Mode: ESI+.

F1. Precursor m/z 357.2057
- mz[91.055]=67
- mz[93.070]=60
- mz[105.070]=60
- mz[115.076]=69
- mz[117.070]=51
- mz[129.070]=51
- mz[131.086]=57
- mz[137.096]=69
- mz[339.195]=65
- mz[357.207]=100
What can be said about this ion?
Ion formula C22H29O4+; adduct and structure open. Elutes at 7.6 min.
Peak formulas, by exact mass: 357.207: C22H29O4+ (precursor); 137.096: C9H13O+; 131.086: C10H11+; 129.070: C10H9+; 117.070: C9H9+; 115.076: C6H11O2+; 105.070: C8H9+; 93.070: C7H9+; 91.055: C7H7+

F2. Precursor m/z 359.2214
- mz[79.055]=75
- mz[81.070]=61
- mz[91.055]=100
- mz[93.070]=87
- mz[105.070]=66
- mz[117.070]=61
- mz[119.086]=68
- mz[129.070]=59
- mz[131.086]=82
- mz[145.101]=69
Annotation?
Ion C22H31O4+, likely [M+H]+ of C22H30O4; structure open. Elutes at 7.5 min.
Structure candidates for C22H30O4 [M+H]+, most likely first: Canrenoic acid, CC12CCC(=O)C=C1C=CC1C2CCC2(C)C1CCC2(O)CCC(=O)O: 0.24; 13-epi-13-J4-NeuroP, CCC1C(=O)C=CC1C=CC(O)CC=CCC=CCC=CCCC(=O)O: 0.04; none of these: 0.72
Peak formulas, by exact mass: 145.101: C11H13+; 131.086: C10H11+; 129.070: C10H9+; 119.086: C9H11+; 117.070: C9H9+; 105.070: C8H9+; 93.070: C7H9+; 91.055: C7H7+; 81.070: C6H9+; 79.055: C6H7+

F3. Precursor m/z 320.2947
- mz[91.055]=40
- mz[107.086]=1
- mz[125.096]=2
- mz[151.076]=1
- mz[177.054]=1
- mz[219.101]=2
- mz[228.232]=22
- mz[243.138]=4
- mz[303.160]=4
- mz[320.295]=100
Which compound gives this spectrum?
Ion formula C21H38NO+; adduct and structure open. Elutes at 7.6 min.
Structure candidates for C21H38NO [M]+, most likely first: benzyl-(2-hydroxydodecyl)-dimethylazanium, CCCCCCCCCCC(O)C[N+](C)(C)Cc1ccccc1: 0.18; benzyl-(12-hydroxydodecyl)-dimethylazanium, C[N+](C)(CCCCCCCCCCCCO)Cc1ccccc1: 0.12; benzyl-(11-hydroxydodecyl)-dimethylazanium, CC(O)CCCCCCCCCC[N+](C)(C)Cc1ccccc1: 0.05; none of these: 0.65
Peak formulas, by exact mass: 320.295: C21H38NO+ (precursor); 228.232: C14H30NO+; 91.055: C7H7+

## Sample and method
Study organism: Lingulodinium
Instrument: Q Exactive
Study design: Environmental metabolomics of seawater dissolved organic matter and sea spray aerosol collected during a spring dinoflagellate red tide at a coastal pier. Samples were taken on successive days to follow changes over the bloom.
Method: positive mode
Material: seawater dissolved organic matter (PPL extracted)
Setting: coastal pier, red tide bloom
Study: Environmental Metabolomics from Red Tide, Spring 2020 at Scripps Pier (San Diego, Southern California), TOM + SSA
